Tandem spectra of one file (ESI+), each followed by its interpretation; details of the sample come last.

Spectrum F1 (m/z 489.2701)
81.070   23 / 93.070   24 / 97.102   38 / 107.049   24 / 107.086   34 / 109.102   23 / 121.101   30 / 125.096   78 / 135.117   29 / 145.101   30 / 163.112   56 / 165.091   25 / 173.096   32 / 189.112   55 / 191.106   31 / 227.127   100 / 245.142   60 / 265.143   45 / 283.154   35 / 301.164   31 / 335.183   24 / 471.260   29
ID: Ion formula C24H41O10+; adduct and structure open. Eluted at 233 s.
Peak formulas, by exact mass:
m/z 81.070 C6H9+
m/z 93.070 C7H9+
m/z 97.102 C7H13+
m/z 107.049 C7H7O+
m/z 107.086 C8H11+
m/z 109.102 C8H13+
m/z 121.101 C9H13+
m/z 125.096 C8H13O+
m/z 135.117 C10H15+
m/z 145.101 C11H13+
m/z 163.112 C11H15O+
m/z 165.091 C10H13O2+
m/z 173.096 C12H13O+
m/z 189.112 C9H17O4+
m/z 191.106 C12H15O2+
m/z 227.127 C12H19O4+
m/z 265.143 C15H21O4+
m/z 283.154 C15H23O5+
m/z 301.164 C15H25O6+
m/z 471.260 C24H39O9+

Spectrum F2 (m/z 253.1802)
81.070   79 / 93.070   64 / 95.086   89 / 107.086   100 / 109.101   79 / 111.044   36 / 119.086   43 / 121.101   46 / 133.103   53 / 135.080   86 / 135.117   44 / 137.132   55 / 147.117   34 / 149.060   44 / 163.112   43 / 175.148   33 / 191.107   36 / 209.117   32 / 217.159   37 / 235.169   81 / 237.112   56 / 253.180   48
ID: Likely formula C15H24O3 ([M+H]+, ion C15H25O3+). Eluted at 237 s.
Peak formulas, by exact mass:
m/z 81.070 C6H9+
m/z 93.070 C7H9+
m/z 95.086 C7H11+
m/z 107.086 C8H11+
m/z 109.101 C8H13+
m/z 111.044 C6H7O2+
m/z 119.086 C9H11+
m/z 121.101 C9H13+
m/z 135.080 C9H11O+
m/z 135.117 C10H15+
m/z 137.132 C10H17+
m/z 147.117 C11H15+
m/z 163.112 C11H15O+
m/z 175.148 C13H19+
m/z 191.107 C12H15O2+
m/z 209.117 C12H17O3+
m/z 217.159 C15H21O+
m/z 235.169 C15H23O2+
m/z 253.180 C15H25O3+ (precursor)

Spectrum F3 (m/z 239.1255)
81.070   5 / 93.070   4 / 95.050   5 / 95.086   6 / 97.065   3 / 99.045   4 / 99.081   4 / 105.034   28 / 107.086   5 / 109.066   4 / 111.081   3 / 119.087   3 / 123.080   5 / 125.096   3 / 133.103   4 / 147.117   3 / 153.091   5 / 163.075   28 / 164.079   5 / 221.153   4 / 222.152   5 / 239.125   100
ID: Likely formula C11H20O4 ([M+Na]+, ion C11H20NaO4+). Another ion of the same compound would help confirm this. Eluted at 240 s.
Peak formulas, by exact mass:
m/z 81.070 C6H9+
m/z 93.070 C7H9+
m/z 95.050 C6H7O+
m/z 95.086 C7H11+
m/z 97.065 C6H9O+
m/z 99.045 C5H7O2+
m/z 99.081 C6H11O+
m/z 105.034 C7H5O+
m/z 107.086 C8H11+
m/z 111.081 C7H11O+
m/z 125.096 C8H13O+
m/z 147.117 C11H15+
m/z 153.091 C9H13O2+
m/z 239.125 C11H20NaO4+ (precursor)

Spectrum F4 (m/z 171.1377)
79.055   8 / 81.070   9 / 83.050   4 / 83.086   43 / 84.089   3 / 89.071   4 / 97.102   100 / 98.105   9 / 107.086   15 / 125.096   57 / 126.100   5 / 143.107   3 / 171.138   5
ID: Ion formula C10H19O2+; adduct and structure open. Likely class: Fatty Acyls. May be an in-source fragment. Eluted at 242 s.
Peak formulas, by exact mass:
m/z 79.055 C6H7+
m/z 81.070 C6H9+
m/z 83.086 C6H11+
m/z 97.102 C7H13+
m/z 107.086 C8H11+
m/z 125.096 C8H13O+
m/z 171.138 C10H19O2+ (precursor)

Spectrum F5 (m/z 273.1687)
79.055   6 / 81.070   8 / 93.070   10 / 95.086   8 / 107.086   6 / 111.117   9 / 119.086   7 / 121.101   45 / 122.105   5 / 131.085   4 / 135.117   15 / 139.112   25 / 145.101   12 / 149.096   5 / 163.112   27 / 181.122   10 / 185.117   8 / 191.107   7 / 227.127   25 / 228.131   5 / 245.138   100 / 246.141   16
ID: Likely formula C14H24O5 ([M+H]+, ion C14H25O5+). Eluted at 244 s.
Peak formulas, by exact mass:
m/z 79.055 C6H7+
m/z 81.070 C6H9+
m/z 93.070 C7H9+
m/z 95.086 C7H11+
m/z 107.086 C8H11+
m/z 111.117 C8H15+
m/z 119.086 C9H11+
m/z 121.101 C9H13+
m/z 131.085 C10H11+
m/z 135.117 C10H15+
m/z 139.112 C9H15O+
m/z 145.101 C11H13+
m/z 149.096 C10H13O+
m/z 163.112 C11H15O+
m/z 181.122 C11H17O2+
m/z 185.117 C10H17O3+
m/z 191.107 C12H15O2+
m/z 227.127 C12H19O4+
m/z 245.138 C12H21O5+

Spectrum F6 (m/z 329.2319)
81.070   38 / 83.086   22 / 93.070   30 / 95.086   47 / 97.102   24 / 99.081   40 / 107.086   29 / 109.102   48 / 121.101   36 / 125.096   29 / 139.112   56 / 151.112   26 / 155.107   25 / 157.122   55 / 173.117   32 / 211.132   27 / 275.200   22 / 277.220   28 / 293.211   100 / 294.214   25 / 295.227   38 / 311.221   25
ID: Likely formula C18H32O5 ([M+H]+, ion C18H33O5+). Eluted at 246 s.
Peak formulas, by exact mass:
m/z 81.070 C6H9+
m/z 83.086 C6H11+
m/z 93.070 C7H9+
m/z 95.086 C7H11+
m/z 97.102 C7H13+
m/z 99.081 C6H11O+
m/z 107.086 C8H11+
m/z 109.102 C8H13+
m/z 121.101 C9H13+
m/z 125.096 C8H13O+
m/z 139.112 C9H15O+
m/z 151.112 C10H15O+
m/z 155.107 C9H15O2+
m/z 157.122 C9H17O2+
m/z 173.117 C9H17O3+
m/z 211.132 C12H19O3+
m/z 275.200 C18H27O2+
m/z 293.211 C18H29O3+
m/z 311.221 C18H31O4+

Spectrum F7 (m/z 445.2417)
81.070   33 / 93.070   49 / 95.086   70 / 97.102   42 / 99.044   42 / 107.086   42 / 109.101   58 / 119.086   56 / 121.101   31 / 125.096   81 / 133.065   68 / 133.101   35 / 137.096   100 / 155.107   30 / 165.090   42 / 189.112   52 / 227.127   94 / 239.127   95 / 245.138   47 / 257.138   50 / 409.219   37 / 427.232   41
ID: Ion formula C22H37O9+; adduct and structure open. Eluted at 248 s.
Peak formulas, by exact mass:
m/z 81.070 C6H9+
m/z 93.070 C7H9+
m/z 95.086 C7H11+
m/z 97.102 C7H13+
m/z 99.044 C5H7O2+
m/z 107.086 C8H11+
m/z 109.101 C8H13+
m/z 119.086 C9H11+
m/z 121.101 C9H13+
m/z 125.096 C8H13O+
m/z 133.065 C9H9O+
m/z 133.101 C10H13+
m/z 137.096 C9H13O+
m/z 155.107 C9H15O2+
m/z 165.090 C10H13O2+
m/z 189.112 C9H17O4+
m/z 227.127 C12H19O4+
m/z 239.127 C13H19O4+
m/z 245.138 C12H21O5+
m/z 257.138 C13H21O5+
m/z 427.232 C22H35O8+

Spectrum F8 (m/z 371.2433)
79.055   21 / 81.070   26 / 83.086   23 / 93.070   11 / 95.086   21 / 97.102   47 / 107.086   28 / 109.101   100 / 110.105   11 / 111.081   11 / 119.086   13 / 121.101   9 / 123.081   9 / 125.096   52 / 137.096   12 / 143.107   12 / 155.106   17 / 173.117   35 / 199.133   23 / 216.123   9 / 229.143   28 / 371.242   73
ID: Level 4: C20H34O6 | [M+H]+. Eluted at 248 s.
Peak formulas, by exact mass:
m/z 79.055 C6H7+
m/z 81.070 C6H9+
m/z 83.086 C6H11+
m/z 93.070 C7H9+
m/z 95.086 C7H11+
m/z 97.102 C7H13+
m/z 107.086 C8H11+
m/z 109.101 C8H13+
m/z 111.081 C7H11O+
m/z 119.086 C9H11+
m/z 121.101 C9H13+
m/z 125.096 C8H13O+
m/z 137.096 C9H13O+
m/z 143.107 C8H15O2+
m/z 155.106 C9H15O2+
m/z 173.117 C9H17O3+
m/z 199.133 C11H19O3+
m/z 229.143 C12H21O4+
m/z 371.242 C20H35O6+ (precursor)

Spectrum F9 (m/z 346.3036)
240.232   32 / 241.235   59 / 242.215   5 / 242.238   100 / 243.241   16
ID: No confident match or formula. Eluted at 258 s.

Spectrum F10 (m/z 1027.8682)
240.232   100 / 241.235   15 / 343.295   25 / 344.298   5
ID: Unknown. Eluted at 259 s.

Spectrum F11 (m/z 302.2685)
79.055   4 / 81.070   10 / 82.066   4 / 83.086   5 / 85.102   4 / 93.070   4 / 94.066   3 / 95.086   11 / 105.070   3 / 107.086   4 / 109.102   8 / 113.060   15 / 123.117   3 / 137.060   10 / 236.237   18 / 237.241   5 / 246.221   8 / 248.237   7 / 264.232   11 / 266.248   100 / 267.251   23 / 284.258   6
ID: Likely formula C17H35NO3 ([M+H]+, ion C17H36NO3+). Eluted at 260 s.
Peak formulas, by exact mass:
m/z 81.070 C6H9+
m/z 82.066 C5H8N+
m/z 83.086 C6H11+
m/z 93.070 C7H9+
m/z 95.086 C7H11+
m/z 109.102 C8H13+
m/z 113.060 C6H9O2+
m/z 236.237 C16H30N+
m/z 248.237 C17H30N+
m/z 266.248 C17H32NO+
m/z 284.258 C17H34NO2+

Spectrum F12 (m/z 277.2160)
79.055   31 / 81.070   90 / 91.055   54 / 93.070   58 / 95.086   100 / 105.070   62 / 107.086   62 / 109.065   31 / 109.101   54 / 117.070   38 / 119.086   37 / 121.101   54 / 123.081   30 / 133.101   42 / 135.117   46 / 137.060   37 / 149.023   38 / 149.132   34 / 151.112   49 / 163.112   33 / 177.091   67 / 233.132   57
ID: [M+H]+ of C18H28O2. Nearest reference: FA 18:4; the fit is partial. Compound class: fatty acid. Eluted at 266 s.
Peak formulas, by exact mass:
m/z 79.055 C6H7+
m/z 81.070 C6H9+
m/z 91.055 C7H7+
m/z 93.070 C7H9+
m/z 95.086 C7H11+
m/z 105.070 C8H9+
m/z 107.086 C8H11+
m/z 109.101 C8H13+
m/z 117.070 C9H9+
m/z 119.086 C9H11+
m/z 121.101 C9H13+
m/z 133.101 C10H13+
m/z 135.117 C10H15+
m/z 137.060 C8H9O2+
m/z 149.132 C11H17+
m/z 151.112 C10H15O+
m/z 163.112 C11H15O+

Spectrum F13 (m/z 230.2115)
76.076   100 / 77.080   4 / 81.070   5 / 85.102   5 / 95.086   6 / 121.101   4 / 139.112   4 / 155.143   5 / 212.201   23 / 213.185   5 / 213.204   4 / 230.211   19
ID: Likely formula C13H27NO2 ([M+H]+, ion C13H28NO2+). Likely class: Fatty Acyls. Eluted at 266 s.
Possible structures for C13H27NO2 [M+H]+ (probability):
N-(2-hydroxypropyl)decanamide, CCCCCCCCCC(=O)NCC(C)O 0.38
not listed 0.62
Peak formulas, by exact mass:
m/z 76.076 C3H10NO+
m/z 81.070 C6H9+
m/z 85.102 C6H13+
m/z 95.086 C7H11+
m/z 155.143 C10H19O+
m/z 212.201 C13H26NO+
m/z 213.185 C13H25O2+
m/z 230.211 C13H28NO2+ (precursor)

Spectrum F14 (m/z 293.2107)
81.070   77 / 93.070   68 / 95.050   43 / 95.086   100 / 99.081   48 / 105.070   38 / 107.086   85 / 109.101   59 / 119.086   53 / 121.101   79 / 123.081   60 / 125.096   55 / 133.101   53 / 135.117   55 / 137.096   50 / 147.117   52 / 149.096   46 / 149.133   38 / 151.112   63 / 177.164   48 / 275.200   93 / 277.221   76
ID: Not annotated. Eluted at 270 s.

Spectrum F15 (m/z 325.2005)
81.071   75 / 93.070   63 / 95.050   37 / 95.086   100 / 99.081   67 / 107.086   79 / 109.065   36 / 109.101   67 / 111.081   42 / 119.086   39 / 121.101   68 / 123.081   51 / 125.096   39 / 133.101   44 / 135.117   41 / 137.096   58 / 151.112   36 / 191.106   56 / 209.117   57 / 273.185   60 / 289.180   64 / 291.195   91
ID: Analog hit: FA 18:3;O2 | [M+H-H2O]+ | delta +31.9898 | +O2. 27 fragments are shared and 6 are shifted. Ion formula C18H29O5+. The link is tentative. Eluted at 272 s.
Peak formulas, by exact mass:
m/z 81.071 C6H9+
m/z 93.070 C7H9+
m/z 95.050 C6H7O+
m/z 95.086 C7H11+
m/z 107.086 C8H11+
m/z 109.065 C7H9O+
m/z 109.101 C8H13+
m/z 111.081 C7H11O+
m/z 119.086 C9H11+
m/z 121.101 C9H13+
m/z 125.096 C8H13O+
m/z 133.101 C10H13+
m/z 135.117 C10H15+
m/z 137.096 C9H13O+
m/z 151.112 C10H15O+
m/z 191.106 C12H15O2+
m/z 209.117 C12H17O3+

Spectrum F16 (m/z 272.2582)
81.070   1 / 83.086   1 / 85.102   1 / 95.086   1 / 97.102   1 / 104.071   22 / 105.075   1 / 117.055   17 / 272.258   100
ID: Ion formula C16H34NO2+; adduct and structure open. Eluted at 274 s.
Peak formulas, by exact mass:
m/z 83.086 C6H11+
m/z 85.102 C6H13+
m/z 272.258 C16H34NO2+ (precursor)

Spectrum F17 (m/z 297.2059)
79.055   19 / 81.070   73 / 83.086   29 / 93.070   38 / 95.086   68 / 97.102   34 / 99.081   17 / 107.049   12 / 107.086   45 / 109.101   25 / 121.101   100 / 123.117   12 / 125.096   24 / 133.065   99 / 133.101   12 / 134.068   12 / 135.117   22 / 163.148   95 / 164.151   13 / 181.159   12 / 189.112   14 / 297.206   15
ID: Ion formula C17H29O4+; adduct and structure open. Eluted at 282 s.
Peak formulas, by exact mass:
m/z 79.055 C6H7+
m/z 81.070 C6H9+
m/z 83.086 C6H11+
m/z 93.070 C7H9+
m/z 95.086 C7H11+
m/z 97.102 C7H13+
m/z 99.081 C6H11O+
m/z 107.049 C7H7O+
m/z 107.086 C8H11+
m/z 109.101 C8H13+
m/z 121.101 C9H13+
m/z 123.117 C9H15+
m/z 125.096 C8H13O+
m/z 133.065 C9H9O+
m/z 133.101 C10H13+
m/z 135.117 C10H15+
m/z 163.148 C12H19+
m/z 181.159 C12H21O+
m/z 189.112 C9H17O4+
m/z 297.206 C17H29O4+ (precursor)

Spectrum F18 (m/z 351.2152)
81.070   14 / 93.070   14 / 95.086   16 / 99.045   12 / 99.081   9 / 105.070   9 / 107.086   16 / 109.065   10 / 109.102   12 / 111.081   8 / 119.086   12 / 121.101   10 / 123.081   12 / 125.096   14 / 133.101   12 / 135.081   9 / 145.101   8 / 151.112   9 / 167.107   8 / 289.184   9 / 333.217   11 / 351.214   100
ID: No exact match. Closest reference: FA 18:3;O2 ([M+H-H2O]+ 293.2111), shifted by +58.0055 (+C2H2O2). 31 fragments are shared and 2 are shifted. Ion formula C20H31O5+. The link is tentative. Eluted at 284 s.
Peak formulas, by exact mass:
m/z 81.070 C6H9+
m/z 93.070 C7H9+
m/z 95.086 C7H11+
m/z 105.070 C8H9+
m/z 107.086 C8H11+
m/z 109.065 C7H9O+
m/z 109.102 C8H13+
m/z 111.081 C7H11O+
m/z 119.086 C9H11+
m/z 121.101 C9H13+
m/z 125.096 C8H13O+
m/z 133.101 C10H13+
m/z 135.081 C9H11O+
m/z 145.101 C11H13+
m/z 151.112 C10H15O+
m/z 167.107 C10H15O2+
m/z 351.214 C20H31O5+ (precursor)

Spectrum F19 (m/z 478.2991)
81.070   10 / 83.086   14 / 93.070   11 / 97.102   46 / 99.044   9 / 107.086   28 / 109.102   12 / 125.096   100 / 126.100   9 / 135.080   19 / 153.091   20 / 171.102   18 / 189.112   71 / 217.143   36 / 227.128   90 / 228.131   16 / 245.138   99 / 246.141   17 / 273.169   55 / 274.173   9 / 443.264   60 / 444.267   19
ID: Likely formula C23H40O9 ([M+NH4]+, ion C23H44NO9+). Likely class: Glycerolipids. Eluted at 292 s.
Possible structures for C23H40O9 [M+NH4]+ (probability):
CCOC(=O)CCCCCCCC(=O)OCC(O)COC(=O)CCCCCCCC(=O)O (in silico) 0.08
CCOC(=O)CCCCCCCC(=O)OCC(CO)OC(=O)CCCCCCCC(=O)O (in silico) 0.06
CCOC(=O)CCCCCCCC(=O)OC(CO)COC(=O)CCCCCCCC(=O)O (in silico) 0.03
not listed 0.83
Peak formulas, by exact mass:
m/z 81.070 C6H9+
m/z 83.086 C6H11+
m/z 93.070 C7H9+
m/z 97.102 C7H13+
m/z 99.044 C5H7O2+
m/z 107.086 C8H11+
m/z 109.102 C8H13+
m/z 125.096 C8H13O+
m/z 135.080 C9H11O+
m/z 153.091 C9H13O2+
m/z 171.102 C9H15O3+
m/z 189.112 C9H17O4+
m/z 217.143 C11H21O4+
m/z 227.128 C12H19O4+
m/z 245.138 C12H21O5+
m/z 273.169 C14H25O5+
m/z 443.264 C23H39O8+

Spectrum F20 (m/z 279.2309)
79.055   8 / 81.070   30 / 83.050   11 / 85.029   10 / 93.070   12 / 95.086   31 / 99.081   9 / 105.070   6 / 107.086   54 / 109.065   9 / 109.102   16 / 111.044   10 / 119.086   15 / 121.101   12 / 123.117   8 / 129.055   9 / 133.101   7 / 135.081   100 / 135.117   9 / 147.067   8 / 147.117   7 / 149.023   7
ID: Ion formula C18H31O2+; adduct and structure open. Eluted at 292 s.
Peak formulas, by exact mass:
m/z 79.055 C6H7+
m/z 81.070 C6H9+
m/z 83.050 C5H7O+
m/z 85.029 C4H5O2+
m/z 93.070 C7H9+
m/z 95.086 C7H11+
m/z 99.081 C6H11O+
m/z 105.070 C8H9+
m/z 107.086 C8H11+
m/z 109.065 C7H9O+
m/z 109.102 C8H13+
m/z 111.044 C6H7O2+
m/z 119.086 C9H11+
m/z 121.101 C9H13+
m/z 123.117 C9H15+
m/z 133.101 C10H13+
m/z 135.081 C9H11O+
m/z 135.117 C10H15+
m/z 147.117 C11H15+

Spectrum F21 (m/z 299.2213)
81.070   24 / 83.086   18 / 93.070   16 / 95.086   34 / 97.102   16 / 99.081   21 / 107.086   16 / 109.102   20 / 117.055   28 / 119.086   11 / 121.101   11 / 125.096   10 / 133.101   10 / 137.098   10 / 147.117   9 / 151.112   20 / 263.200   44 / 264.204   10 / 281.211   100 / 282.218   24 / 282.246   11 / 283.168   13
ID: Ion formula C17H31O4+; adduct and structure open. Eluted at 297 s.
Peak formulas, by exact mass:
m/z 81.070 C6H9+
m/z 83.086 C6H11+
m/z 93.070 C7H9+
m/z 95.086 C7H11+
m/z 97.102 C7H13+
m/z 99.081 C6H11O+
m/z 107.086 C8H11+
m/z 109.102 C8H13+
m/z 117.055 C5H9O3+
m/z 119.086 C9H11+
m/z 121.101 C9H13+
m/z 125.096 C8H13O+
m/z 133.101 C10H13+
m/z 147.117 C11H15+
m/z 151.112 C10H15O+
m/z 263.200 C17H27O2+
m/z 281.211 C17H29O3+

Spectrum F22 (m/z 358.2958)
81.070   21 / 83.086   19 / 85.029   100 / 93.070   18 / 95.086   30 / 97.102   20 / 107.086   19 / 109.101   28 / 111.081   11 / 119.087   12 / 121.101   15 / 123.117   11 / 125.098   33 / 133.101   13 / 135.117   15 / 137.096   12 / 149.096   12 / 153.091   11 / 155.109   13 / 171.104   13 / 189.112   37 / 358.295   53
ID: Ion formula C20H40NO4+; adduct and structure open. Likely class: Fatty Acyls. Eluted at 297 s.
Peak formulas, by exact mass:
m/z 81.070 C6H9+
m/z 83.086 C6H11+
m/z 85.029 C4H5O2+
m/z 93.070 C7H9+
m/z 95.086 C7H11+
m/z 97.102 C7H13+
m/z 107.086 C8H11+
m/z 109.101 C8H13+
m/z 111.081 C7H11O+
m/z 121.101 C9H13+
m/z 123.117 C9H15+
m/z 133.101 C10H13+
m/z 135.117 C10H15+
m/z 137.096 C9H13O+
m/z 149.096 C10H13O+
m/z 153.091 C9H13O2+
m/z 189.112 C9H17O4+
m/z 358.295 C20H40NO4+ (precursor)

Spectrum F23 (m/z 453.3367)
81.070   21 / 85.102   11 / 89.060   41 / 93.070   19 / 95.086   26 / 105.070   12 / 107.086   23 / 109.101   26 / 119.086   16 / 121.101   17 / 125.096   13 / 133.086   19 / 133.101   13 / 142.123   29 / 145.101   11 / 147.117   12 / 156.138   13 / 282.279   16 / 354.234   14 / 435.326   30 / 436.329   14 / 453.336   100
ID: Ion formula C30H45O3+; adduct and structure open. Eluted at 304 s.
Peak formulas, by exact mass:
m/z 81.070 C6H9+
m/z 85.102 C6H13+
m/z 93.070 C7H9+
m/z 95.086 C7H11+
m/z 105.070 C8H9+
m/z 107.086 C8H11+
m/z 109.101 C8H13+
m/z 119.086 C9H11+
m/z 121.101 C9H13+
m/z 125.096 C8H13O+
m/z 133.101 C10H13+
m/z 145.101 C11H13+
m/z 147.117 C11H15+
m/z 435.326 C30H43O2+
m/z 453.336 C30H45O3+ (precursor)

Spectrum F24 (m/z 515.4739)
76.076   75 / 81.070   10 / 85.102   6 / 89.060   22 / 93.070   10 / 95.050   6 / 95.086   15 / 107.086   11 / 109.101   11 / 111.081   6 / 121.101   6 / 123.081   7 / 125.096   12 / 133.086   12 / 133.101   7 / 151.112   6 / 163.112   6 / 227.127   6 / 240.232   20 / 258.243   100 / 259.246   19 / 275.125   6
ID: Ion formula C30H63N2O4+; adduct and structure open. Eluted at 305 s.
Peak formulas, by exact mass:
m/z 76.076 C3H10NO+
m/z 81.070 C6H9+
m/z 85.102 C6H13+
m/z 93.070 C7H9+
m/z 95.050 C6H7O+
m/z 95.086 C7H11+
m/z 107.086 C8H11+
m/z 109.101 C8H13+
m/z 111.081 C7H11O+
m/z 121.101 C9H13+
m/z 125.096 C8H13O+
m/z 133.101 C10H13+
m/z 151.112 C10H15O+
m/z 163.112 C11H15O+
m/z 227.127 C12H19O4+
m/z 240.232 C15H30NO+
m/z 258.243 C15H32NO2+

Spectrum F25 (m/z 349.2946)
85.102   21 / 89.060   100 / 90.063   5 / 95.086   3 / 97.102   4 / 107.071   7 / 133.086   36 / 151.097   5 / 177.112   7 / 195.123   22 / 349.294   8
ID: Likely formula C19H40O5 ([M+H]+, ion C19H41O5+). Likely class: Organooxygen compounds. Eluted at 307 s.
Possible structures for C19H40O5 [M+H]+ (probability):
2-[2-[2-(2-undecoxyethoxy)ethoxy]ethoxy]ethanol, CCCCCCCCCCCOCCOCCOCCOCCO 0.30
2-[2-[2-[2-(3-methyldecoxy)ethoxy]ethoxy]ethoxy]ethanol, CCCCCCCC(C)CCOCCOCCOCCOCCO 0.06
2-[2-[2-[2-(2-methyldecoxy)ethoxy]ethoxy]ethoxy]ethanol, CCCCCCCCC(C)COCCOCCOCCOCCO 0.05
2-[2-[2-[2-(9-methyldecoxy)ethoxy]ethoxy]ethoxy]ethanol, CC(C)CCCCCCCCOCCOCCOCCOCCO 0.04
2-[2-[2-[2-(4-methyldecoxy)ethoxy]ethoxy]ethoxy]ethanol, CCCCCCC(C)CCCOCCOCCOCCOCCO 0.03
not listed 0.52
Peak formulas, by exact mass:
m/z 85.102 C6H13+
m/z 107.071 C4H11O3+
m/z 151.097 C6H15O4+
m/z 195.123 C8H19O5+
m/z 349.294 C19H41O5+ (precursor)

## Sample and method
Sample origin: Homo sapiens
Instrument: Q Exactive
This injection: material: skin swab
Study: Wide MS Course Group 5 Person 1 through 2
